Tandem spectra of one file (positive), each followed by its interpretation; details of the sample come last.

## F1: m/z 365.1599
199.112 (34.0) = C14H15O+
227.107 (33.8) = C15H15O2+
241.123 (33.9) = C16H17O2+
287.128 (45.9) = C17H19O4+ (loss of C2H6O3)
287.164 (42.1) = C18H23O3+ (loss of CH2O4)
315.159 (30.7)
319.154 (31.2) = C18H23O5+ (loss of CH2O2)
347.149 (42.1) = C19H23O6+ (loss of H2O)
347.186 (41.3)
365.158 (100.0) = C19H25O7+ precursor
-> The ion is C19H25O7+. Eluted at 7.3 min.

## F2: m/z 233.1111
83.086 (2.9) = C6H11+
145.102 (2.3)
151.033 (64.8) = C7H7N2S+ (loss of C6H10)
159.081 (2.0)
159.117 (3.0) = C12H15+ (loss of CH2N2S)
173.096 (2.5)
173.133 (2.1)
187.076 (1.4)
215.106 (1.6)
233.111 (100.0) = C13H17N2S+ precursor
-> C13H17N2S+; most likely C13H16N2S as [M+H]+. No structure assigned. Eluted at 7.1 min.
Candidates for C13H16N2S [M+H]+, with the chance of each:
- N-Cyclohexyl-1,3-benzothiazol-2-amine, c1ccc2sc(NC3CCCCC3)nc2c1: 0.32
- other: 0.68

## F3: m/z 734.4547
81.070 (7.0) = C6H9+
87.044 (12.2) = C4H7O2+
89.060 (59.5) = C4H9O2+
99.044 (100.0) = C5H7O2+
99.081 (14.9) = C6H11O+
117.055 (6.4) = C5H9O3+
133.086 (43.8) = C6H13O3+
143.107 (8.0) = C8H15O2+
177.112 (12.3) = C8H17O4+
187.133 (6.6) = C10H19O3+
-> C33H68NO16+; most likely C33H64O16 as [M+NH4]+. No structure assigned. Eluted at 7.0 min.

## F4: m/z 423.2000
119.085 (54.6) = C9H11+
267.138 (57.7)
285.149 (55.3) = C18H21O3+
295.132 (52.3) = C19H19O3+
299.164 (60.4) = C19H23O3+
313.143 (56.0) = C19H21O4+
327.160 (81.9) = C20H23O4+ (loss of C2H8O4)
345.170 (78.0) = C20H25O5+ (loss of C2H6O3)
405.192 (62.2) = C22H29O7+ (loss of H2O)
423.206 (100.0) = C22H31O8+ precursor
-> C22H31O8+; most likely C22H30O8 as [M+H]+. No structure assigned. Eluted at 7.3 min.

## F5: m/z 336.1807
129.018 (100.0) = C5H5O4+
130.022 (36.8)
143.034 (40.7) = C6H7O4+
144.038 (30.0)
185.081 (47.2) = C9H13O4+
186.084 (56.2)
255.139 (26.5) = C17H19O2+ (loss of CH7NO3)
301.144 (66.4) = C18H21O4+ (loss of H2O + NH3)
319.154 (80.6) = C18H23O5+ (loss of NH3)
336.183 (49.0) = C18H26NO5+ precursor
-> The ion is C18H26NO5+. Eluted at 7.0 min.

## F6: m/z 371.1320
101.060 (39.0) = C5H9O2+
141.053 (6.2) = C5H10NaO3+
215.107 (5.4) = C14H15O2+
225.074 (9.3) = C9H14NaO5+
271.079 (69.4) = C10H16NaO7+
275.128 (5.6)
293.138 (6.2)
297.059 (8.1) = C11H14NaO8+ (loss of C4H10O)
325.126 (15.7) = C14H22NaO7+ (loss of CH2O2)
371.132 (100.0) = C15H24NaO9+ precursor
-> C15H24NaO9+; most likely C15H24O9 as [M+Na]+. No structure assigned. Class: Carboxylic acids and derivatives. Eluted at 7.1 min.

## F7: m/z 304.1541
147.044 (22.8) = C9H7O2+
149.060 (14.1) = C9H9O2+
197.133 (12.3) = C15H17+
208.088 (5.0)
223.112 (100.0) = C16H15O+ (loss of CH7NO3)
225.128 (42.5) = C16H17O+ (loss of CH5NO3)
241.123 (29.3) = C16H17O2+ (loss of CH5NO2)
269.117 (58.4) = C17H17O3+ (loss of H2O + NH3)
287.128 (89.4) = C17H19O4+ (loss of NH3)
304.155 (5.8) = C17H22NO4+ precursor
-> C17H22NO4+; most likely C17H18O4 as [M+NH4]+. No structure assigned. Eluted at 7.2 min.

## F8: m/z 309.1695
83.049 (26.9) = C5H7O+
97.065 (32.5) = C6H9O+
189.128 (41.3) = C13H17O+
217.122 (59.0) = C14H17O2+ (loss of C3H8O3)
231.138 (50.4) = C15H19O2+ (loss of C2H6O3)
235.133 (33.4) = C14H19O3+ (loss of C3H6O2)
249.148 (39.3) = C15H21O3+ (loss of C2H4O2)
259.133 (51.9) = C16H19O3+ (loss of CH6O2)
277.143 (61.4) = C16H21O4+ (loss of CH4O)
309.170 (100.0) = C17H25O5+ precursor
-> The ion is C17H25O5+. Eluted at 7.3 min.

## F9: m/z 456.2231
89.060 (49.5) = C4H9O2+
99.044 (100.0) = C5H7O2+
283.133 (45.1)
329.138 (65.1) = C19H21O5+
343.154 (62.4) = C20H23O5+
361.165 (62.6) = C20H25O6+ (loss of C2H9NO3)
389.160 (87.6) = C21H25O7+ (loss of CH9NO2)
403.172 (49.1)
407.171 (74.6) = C21H27O8+ (loss of CH7NO)
421.184 (76.8)
-> C22H34NO9+; most likely C22H30O9 as [M+NH4]+. No structure assigned. Eluted at 7.3 min.
Candidates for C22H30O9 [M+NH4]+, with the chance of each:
- COC1C(=O)OC2OC34C(=O)OC5CC(C(C)(C)C)C21C53CC1OC(O)C(C)C14OC: 0.12
- other: 0.88

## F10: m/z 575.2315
81.070 (13.9) = C6H9+
87.044 (31.8) = C4H7O2+
89.060 (55.3) = C4H9O2+
93.070 (13.0) = C7H9+
99.044 (91.1) = C5H7O2+
107.086 (14.3) = C8H11+
117.055 (43.8) = C5H9O3+
131.070 (12.6) = C6H11O3+
133.086 (38.4) = C6H13O3+
299.110 (100.0) = C12H20NaO7+
-> C24H40NaO14+; most likely C12H20O7 as [2M+Na]+. No structure assigned. Class: Carboxylic acids and derivatives. This ion alone may not settle the call. Eluted at 7.2 min.

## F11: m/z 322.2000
83.049 (27.1) = C5H7O+
87.044 (39.9) = C4H7O2+
101.060 (34.3) = C5H9O2+
105.055 (9.7) = C4H9O3+
115.075 (100.0) = C6H11O2+
119.070 (10.1) = C5H11O3+
133.086 (17.3)
155.070 (12.1) = C8H11O3+
219.123 (13.8)
322.202 (9.9) = C18H28NO4+ precursor
-> The ion is C18H28NO4+. Eluted at 7.0 min.

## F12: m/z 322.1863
83.049 (51.8) = C5H7O+
87.044 (24.5) = C4H7O2+
101.060 (100.0) = C5H9O2+
115.075 (26.6) = C6H11O2+
119.070 (38.4) = C5H11O3+
155.071 (5.1) = C8H11O3+
169.086 (17.6) = C9H13O3+
187.097 (10.7) = C9H15O4+
201.112 (13.4) = C10H17O4+
219.123 (9.8) = C10H19O5+
-> C14H28NO7+; most likely C14H24O7 as [M+NH4]+. No structure assigned. Eluted at 7.1 min.

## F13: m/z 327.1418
127.037 (3.1) = C4H8NaO3+
133.101 (2.8) = C10H13+
189.091 (3.2) = C12H13O2+
207.102 (3.1) = C12H15O3+
213.074 (12.0) = C8H14NaO5+
223.094 (40.8) = C10H16NaO4+
227.089 (10.9) = C9H16NaO5+
231.138 (3.1)
267.121 (3.8) = C12H20NaO5+ (loss of C2H4O2)
327.142 (100.0) = C14H24NaO7+ precursor
-> C14H24NaO7+; most likely C14H24O7 as [M+Na]+. No structure assigned. Eluted at 7.1 min.

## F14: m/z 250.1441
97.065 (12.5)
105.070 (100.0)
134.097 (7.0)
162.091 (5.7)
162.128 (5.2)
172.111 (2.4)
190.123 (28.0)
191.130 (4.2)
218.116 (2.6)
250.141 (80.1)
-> No confident match or formula. Eluted at 7.1 min.

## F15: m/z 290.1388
133.029 (17.1) = C8H5O2+
135.044 (7.5) = C8H7O2+
138.128 (30.6)
193.102 (2.8)
194.073 (2.3)
209.096 (100.0) = C15H13O+ (loss of CH7NO3)
227.107 (34.9) = C15H15O2+ (loss of CH5NO2)
255.102 (12.7) = C16H15O3+ (loss of H2O + NH3)
273.112 (64.4) = C16H17O4+ (loss of NH3)
290.140 (5.7) = C16H20NO4+ precursor
-> The ion is C16H20NO4+. Eluted at 7.2 min.

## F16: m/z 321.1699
145.101 (33.3) = C11H13+
183.117 (33.5) = C14H15+
197.133 (38.0) = C15H17+
215.143 (39.3) = C15H19O+
225.128 (42.2) = C16H17O+ (loss of C2H8O4)
243.138 (56.0) = C16H19O2+ (loss of C2H6O3)
261.149 (32.9) = C16H21O3+ (loss of C2H4O2)
275.165 (42.1) = C17H23O3+ (loss of CH2O2)
303.159 (41.7) = C18H23O4+ (loss of H2O)
321.170 (100.0) = C18H25O5+ precursor
-> The ion is C18H25O5+. Eluted at 7.2 min.

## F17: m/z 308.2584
87.044 (14.9) = C4H7O2+
98.060 (13.8) = C5H8NO+
104.071 (60.0) = C4H10NO2+
116.071 (36.7) = C5H10NO2+
170.118 (40.7) = C9H16NO2+
172.133 (39.3) = C9H18NO2+
184.134 (16.7) = C10H18NO2+
238.181 (31.3) = C14H24NO2+ (loss of C5H10)
240.196 (82.9) = C14H26NO2+ (loss of C5H8)
308.259 (100.0) = C19H34NO2+ precursor
-> The ion is C19H34NO2+. Eluted at 7.0 min.

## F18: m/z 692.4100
81.070 (5.8) = C6H9+
87.044 (4.6) = C4H7O2+
89.060 (18.1) = C4H9O2+
99.044 (2.6)
99.080 (10.1) = C6H11O+
113.096 (2.7)
117.055 (100.0) = C5H9O3+
133.086 (11.6) = C6H13O3+
161.081 (14.6) = C7H13O4+
171.102 (5.7) = C9H15O3+
-> C30H62NO16+; most likely C30H58O16 as [M+NH4]+. No structure assigned. Eluted at 7.1 min.
Candidates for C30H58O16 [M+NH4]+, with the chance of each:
- CCOC(=O)CCOCCOCCOCCOCCOCCOCCOCCOCCOCCOCCOCCOCC(=O)OC: 0.30
- COC(=O)CCOCCOCCOCCOCCOCCOCCOCCOCCOCCOCCOCCOCCC(=O)OC: 0.07
- CCOC(=O)CCOCCOCCOCCOCCOCCOCCOCCOCCOCCOCCOCCOCCC(=O)O: 0.05
- COC(=O)COCCOCCOCCOCCOCCOCCOCCOCCOCCOCCOCCOCCOCC1CO1 (in silico): 0.05
- other: 0.53

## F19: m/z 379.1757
171.117 (35.0) = C13H15+
241.122 (45.3) = C16H17O2+
255.138 (45.4) = C17H19O2+
273.149 (33.8) = C17H21O3+
283.133 (37.0) = C18H19O3+ (loss of C2H8O4)
301.144 (63.2) = C18H21O4+ (loss of C2H6O3)
315.160 (41.8) = C19H23O4+ (loss of CH2O2 + H2O)
329.140 (36.5) = C19H21O5+ (loss of CH6O2)
361.165 (53.8) = C20H25O6+ (loss of H2O)
379.176 (100.0) = C20H27O7+ precursor
-> The ion is C20H27O7+. Eluted at 7.0 min.

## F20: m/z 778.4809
81.070 (6.6) = C6H9+
87.044 (15.5) = C4H7O2+
89.060 (80.3) = C4H9O2+
99.044 (100.0) = C5H7O2+
99.081 (13.5) = C6H11O+
131.071 (5.1) = C6H11O3+
133.086 (54.2) = C6H13O3+
143.107 (5.5) = C8H15O2+
177.113 (13.6) = C8H17O4+
187.133 (4.5) = C10H19O3+
-> C35H72NO17+; most likely C35H68O17 as [M+NH4]+. No structure assigned. Eluted at 7.0 min.
Candidates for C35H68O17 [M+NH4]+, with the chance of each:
- C#CCOCCOCCOCCOCCOCCOCCOCCOCCOCCOCCOCCOCCOCCOCCOCCOCCO: 0.16
- other: 0.84

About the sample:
Source given for the study: environmental samples
Instrument: Q Exactive
Study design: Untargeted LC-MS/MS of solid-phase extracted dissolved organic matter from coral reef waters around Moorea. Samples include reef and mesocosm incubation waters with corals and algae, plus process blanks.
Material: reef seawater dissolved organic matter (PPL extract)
Setting: coral reef, Moorea
Extract: solid-phase extraction (PPL)
Title: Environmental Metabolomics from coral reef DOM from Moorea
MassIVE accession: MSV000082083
